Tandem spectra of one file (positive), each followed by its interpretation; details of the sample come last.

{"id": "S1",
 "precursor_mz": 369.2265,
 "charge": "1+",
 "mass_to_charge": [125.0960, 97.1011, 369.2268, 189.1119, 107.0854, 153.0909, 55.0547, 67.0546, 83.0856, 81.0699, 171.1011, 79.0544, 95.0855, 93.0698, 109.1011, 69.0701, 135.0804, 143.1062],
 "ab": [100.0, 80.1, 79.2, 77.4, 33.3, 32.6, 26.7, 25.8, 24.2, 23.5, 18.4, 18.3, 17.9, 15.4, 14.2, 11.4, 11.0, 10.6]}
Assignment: The ion is C20H33O6+. tR 5.5 min.
Peaks: 55.0547 C4H7+; 67.0546 C5H7+; 69.0701 C5H9+; 79.0544 C6H7+; 81.0699 C6H9+; 83.0856 C6H11+; 93.0698 C7H9+; 95.0855 C7H11+; 97.1011 C7H13+; 107.0854 C8H11+; 109.1011 C8H13+; 143.1062 C8H15O2+; 153.0909 C9H13O2+; 171.1011 C9H15O3+; 189.1119 C9H17O4+; 369.2268 C20H33O6+ (precursor)

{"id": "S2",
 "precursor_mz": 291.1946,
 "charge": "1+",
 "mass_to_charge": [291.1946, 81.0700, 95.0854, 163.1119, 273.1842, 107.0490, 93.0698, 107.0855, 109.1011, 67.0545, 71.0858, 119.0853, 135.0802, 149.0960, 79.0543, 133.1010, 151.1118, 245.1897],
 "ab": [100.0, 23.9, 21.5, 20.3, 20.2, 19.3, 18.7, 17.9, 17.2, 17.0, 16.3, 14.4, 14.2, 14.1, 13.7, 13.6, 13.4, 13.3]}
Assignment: Level 3: related to FA 18:4, with +O -H2 (+13.9793 Da). 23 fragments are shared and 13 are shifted. Formula C18H26O3, [M+H]+. Suggests CH2 oxidized to a carbonyl. Treat the relationship as a lead only. tR 5.6 min.
Peaks: 67.0545 C5H7+; 71.0858 C5H11+; 79.0543 C6H7+; 81.0700 C6H9+; 93.0698 C7H9+; 95.0854 C7H11+; 107.0490 C7H7O+; 107.0855 C8H11+; 109.1011 C8H13+; 119.0853 C9H11+; 149.0960 C10H13O+; 151.1118 C10H15O+; 163.1119 C11H15O+; 273.1842 C18H25O2+ (H2O lost); 291.1946 C18H27O3+ (precursor)

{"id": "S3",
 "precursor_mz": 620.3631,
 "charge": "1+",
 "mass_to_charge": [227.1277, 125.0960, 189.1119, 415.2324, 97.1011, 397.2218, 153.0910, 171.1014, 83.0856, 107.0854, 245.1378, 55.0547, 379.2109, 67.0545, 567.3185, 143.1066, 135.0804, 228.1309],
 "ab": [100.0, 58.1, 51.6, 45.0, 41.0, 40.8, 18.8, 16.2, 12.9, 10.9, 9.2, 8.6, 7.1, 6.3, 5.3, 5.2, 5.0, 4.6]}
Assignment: Ion formula probably C30H54NO12+. tR 5.6 min.
Peaks: 55.0547 C4H7+; 67.0545 C5H7+; 83.0856 C6H11+; 97.1011 C7H13+; 107.0854 C8H11+; 143.1066 C8H15O2+; 153.0910 C9H13O2+; 171.1014 C9H15O3+; 189.1119 C9H17O4+; 227.1277 C12H19O4+; 245.1378 C12H21O5+; 397.2218 C21H33O7+; 415.2324 C21H35O8+

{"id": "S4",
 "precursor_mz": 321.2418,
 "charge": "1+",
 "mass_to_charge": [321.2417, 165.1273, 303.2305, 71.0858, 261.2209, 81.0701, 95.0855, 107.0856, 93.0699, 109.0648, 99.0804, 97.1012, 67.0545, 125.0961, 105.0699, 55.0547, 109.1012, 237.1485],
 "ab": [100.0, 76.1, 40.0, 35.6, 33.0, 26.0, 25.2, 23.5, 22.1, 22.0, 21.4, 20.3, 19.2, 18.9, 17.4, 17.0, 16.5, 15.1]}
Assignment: The ion is C20H33O3+. tR 5.6 min.
Peaks: 55.0547 C4H7+; 67.0545 C5H7+; 71.0858 C5H11+; 81.0701 C6H9+; 93.0699 C7H9+; 95.0855 C7H11+; 97.1012 C7H13+; 99.0804 C6H11O+; 105.0699 C8H9+; 107.0856 C8H11+; 109.0648 C7H9O+; 109.1012 C8H13+; 165.1273 C11H17O+; 237.1485 C14H21O3+ (C6H12 lost); 261.2209 C18H29O+ (C2H4O2 lost); 321.2417 C20H33O3+ (precursor)

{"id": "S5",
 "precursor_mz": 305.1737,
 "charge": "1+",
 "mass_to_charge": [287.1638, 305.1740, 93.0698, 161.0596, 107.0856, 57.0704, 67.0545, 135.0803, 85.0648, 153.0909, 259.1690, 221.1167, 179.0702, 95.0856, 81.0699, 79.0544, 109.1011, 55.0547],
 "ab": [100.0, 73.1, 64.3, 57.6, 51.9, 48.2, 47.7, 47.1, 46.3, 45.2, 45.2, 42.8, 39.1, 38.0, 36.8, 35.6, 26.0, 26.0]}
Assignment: Ion formula probably C18H25O4+. tR 5.6 min.
Peaks: 55.0547 C4H7+; 57.0704 C4H9+; 67.0545 C5H7+; 79.0544 C6H7+; 81.0699 C6H9+; 85.0648 C5H9O+; 93.0698 C7H9+; 95.0856 C7H11+; 107.0856 C8H11+; 109.1011 C8H13+; 153.0909 C9H13O2+; 161.0596 C10H9O2+; 179.0702 C10H11O3+; 221.1167 C13H17O3+ (C5H8O lost); 259.1690 C17H23O2+ (CH2O2 lost); 287.1638 C18H23O3+ (H2O lost); 305.1740 C18H25O4+ (precursor)

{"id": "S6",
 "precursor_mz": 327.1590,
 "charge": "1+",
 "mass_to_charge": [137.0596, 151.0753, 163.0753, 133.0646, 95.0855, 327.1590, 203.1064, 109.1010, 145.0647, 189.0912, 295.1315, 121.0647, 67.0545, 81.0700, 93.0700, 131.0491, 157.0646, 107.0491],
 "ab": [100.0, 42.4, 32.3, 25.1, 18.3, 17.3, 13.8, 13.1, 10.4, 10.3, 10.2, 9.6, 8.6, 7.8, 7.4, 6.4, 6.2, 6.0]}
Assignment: The ion is C20H23O4+. tR 5.6 min.
Peaks: 67.0545 C5H7+; 81.0700 C6H9+; 93.0700 C7H9+; 95.0855 C7H11+; 107.0491 C7H7O+; 109.1010 C8H13+; 121.0647 C8H9O+; 131.0491 C9H7O+; 133.0646 C9H9O+; 137.0596 C8H9O2+; 145.0647 C10H9O+; 151.0753 C9H11O2+; 157.0646 C11H9O+; 163.0753 C10H11O2+; 189.0912 C12H13O2+; 203.1064 C13H15O2+; 327.1590 C20H23O4+ (precursor)

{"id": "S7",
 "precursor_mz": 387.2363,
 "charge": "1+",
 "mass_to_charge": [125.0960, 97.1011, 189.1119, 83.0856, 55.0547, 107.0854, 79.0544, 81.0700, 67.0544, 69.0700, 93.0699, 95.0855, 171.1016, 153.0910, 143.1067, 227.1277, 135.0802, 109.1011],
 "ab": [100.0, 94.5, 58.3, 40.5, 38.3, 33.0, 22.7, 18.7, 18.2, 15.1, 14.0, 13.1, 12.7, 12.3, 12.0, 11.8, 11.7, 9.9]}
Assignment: The ion is C20H35O7+. tR 5.5 min.
Peaks: 55.0547 C4H7+; 67.0544 C5H7+; 69.0700 C5H9+; 79.0544 C6H7+; 81.0700 C6H9+; 83.0856 C6H11+; 93.0699 C7H9+; 95.0855 C7H11+; 97.1011 C7H13+; 107.0854 C8H11+; 109.1011 C8H13+; 143.1067 C8H15O2+; 153.0910 C9H13O2+; 171.1016 C9H15O3+; 189.1119 C9H17O4+; 227.1277 C12H19O4+

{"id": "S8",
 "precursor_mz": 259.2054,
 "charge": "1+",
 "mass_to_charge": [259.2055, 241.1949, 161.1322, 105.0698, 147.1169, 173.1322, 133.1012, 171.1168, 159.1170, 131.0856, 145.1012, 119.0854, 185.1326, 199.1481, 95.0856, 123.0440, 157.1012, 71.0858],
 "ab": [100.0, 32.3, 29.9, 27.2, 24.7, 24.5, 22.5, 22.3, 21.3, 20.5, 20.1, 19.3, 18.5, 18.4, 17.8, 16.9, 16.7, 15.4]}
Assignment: The ion is C18H27O+. Likely class: Fatty Acyls. tR 5.6 min.
Peaks: 71.0858 C5H11+; 95.0856 C7H11+; 105.0698 C8H9+; 119.0854 C9H11+; 131.0856 C10H11+; 145.1012 C11H13+; 147.1169 C11H15+; 157.1012 C12H13+; 159.1170 C12H15+; 161.1322 C12H17+ (C6H10O lost); 171.1168 C13H15+ (C5H12O lost); 173.1322 C13H17+ (C5H10O lost); 185.1326 C14H17+ (C4H10O lost); 199.1481 C15H19+ (C3H8O lost); 241.1949 C18H25+ (H2O lost); 259.2055 C18H27O+ (precursor)

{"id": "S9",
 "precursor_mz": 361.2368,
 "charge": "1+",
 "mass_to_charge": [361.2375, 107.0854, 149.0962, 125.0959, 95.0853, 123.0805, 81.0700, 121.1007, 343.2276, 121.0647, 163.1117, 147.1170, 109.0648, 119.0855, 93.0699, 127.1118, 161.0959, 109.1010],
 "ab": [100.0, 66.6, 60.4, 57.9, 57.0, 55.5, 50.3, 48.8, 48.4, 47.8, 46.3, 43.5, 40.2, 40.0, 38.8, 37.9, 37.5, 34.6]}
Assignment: The ion is C22H33O4+. tR 5.4 min.
Peaks: 81.0700 C6H9+; 93.0699 C7H9+; 95.0853 C7H11+; 107.0854 C8H11+; 109.0648 C7H9O+; 109.1010 C8H13+; 119.0855 C9H11+; 121.0647 C8H9O+; 127.1118 C8H15O+; 147.1170 C11H15+; 149.0962 C10H13O+; 161.0959 C11H13O+; 163.1117 C11H15O+; 361.2375 C22H33O4+ (precursor)

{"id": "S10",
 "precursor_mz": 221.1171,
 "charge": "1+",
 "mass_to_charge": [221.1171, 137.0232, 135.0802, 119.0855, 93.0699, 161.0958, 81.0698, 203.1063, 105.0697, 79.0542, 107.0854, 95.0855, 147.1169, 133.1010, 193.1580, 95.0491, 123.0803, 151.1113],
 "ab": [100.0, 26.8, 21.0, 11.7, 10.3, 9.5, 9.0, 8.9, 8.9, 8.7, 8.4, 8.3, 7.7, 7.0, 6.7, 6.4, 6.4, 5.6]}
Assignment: The ion is C13H17O3+. May be an in-source fragment of S5. tR 5.6 min.
Peaks: 79.0542 C6H7+; 81.0698 C6H9+; 93.0699 C7H9+; 95.0491 C6H7O+; 95.0855 C7H11+; 105.0697 C8H9+; 107.0854 C8H11+; 119.0855 C9H11+; 137.0232 C7H5O3+ (C6H12 lost); 147.1169 C11H15+ (C2H2O3 lost); 151.1113 C10H15O+ (C3H2O2 lost); 161.0958 C11H13O+ (C2H4O2 lost); 203.1063 C13H15O2+ (H2O lost); 221.1171 C13H17O3+ (precursor)

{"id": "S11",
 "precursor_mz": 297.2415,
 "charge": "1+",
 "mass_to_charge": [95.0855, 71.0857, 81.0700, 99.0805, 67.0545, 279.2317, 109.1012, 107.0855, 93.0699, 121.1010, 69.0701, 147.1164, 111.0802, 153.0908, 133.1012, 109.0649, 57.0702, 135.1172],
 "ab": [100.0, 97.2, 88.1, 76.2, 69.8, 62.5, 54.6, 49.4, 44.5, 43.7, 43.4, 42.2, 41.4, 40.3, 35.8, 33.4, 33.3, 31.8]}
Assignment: The ion is C18H33O3+. tR 5.4 min.
Peaks: 57.0702 C4H9+; 67.0545 C5H7+; 69.0701 C5H9+; 71.0857 C5H11+; 81.0700 C6H9+; 93.0699 C7H9+; 95.0855 C7H11+; 99.0805 C6H11O+; 107.0855 C8H11+; 109.0649 C7H9O+; 109.1012 C8H13+; 111.0802 C7H11O+; 135.1172 C10H15+; 147.1164 C11H15+; 153.0908 C9H13O2+; 279.2317 C18H31O2+ (H2O lost)

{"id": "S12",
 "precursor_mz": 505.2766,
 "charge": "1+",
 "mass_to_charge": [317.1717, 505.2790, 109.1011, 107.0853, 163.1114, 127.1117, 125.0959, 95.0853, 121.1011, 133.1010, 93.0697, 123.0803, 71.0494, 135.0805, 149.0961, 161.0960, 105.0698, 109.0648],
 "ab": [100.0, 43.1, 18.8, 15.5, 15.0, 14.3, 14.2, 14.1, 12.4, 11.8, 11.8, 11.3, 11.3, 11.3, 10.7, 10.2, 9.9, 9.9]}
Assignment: C26H42NaO8+; most likely C26H42O8 as [M+Na]+. No structure assigned. tR 5.5 min.
Peaks: 71.0494 C4H7O+; 93.0697 C7H9+; 95.0853 C7H11+; 105.0698 C8H9+; 107.0853 C8H11+; 109.0648 C7H9O+; 109.1011 C8H13+; 127.1117 C8H15O+; 149.0961 C10H13O+; 161.0960 C11H13O+; 163.1114 C11H15O+; 317.1717 C17H26NaO4+; 505.2790 C26H42NaO8+ (precursor)

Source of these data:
Organism or sample type: Homo sapiens
Acquired on: Q Exactive
Extract: ethanol-water (9:1)
Treatment: sleep restriction/sleep loss
Time: visit 1
Method: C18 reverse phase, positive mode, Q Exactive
Material: stool
Project: ONR Primary - Stool
Tags: metabolomics, GNPS, Humans, Sleep
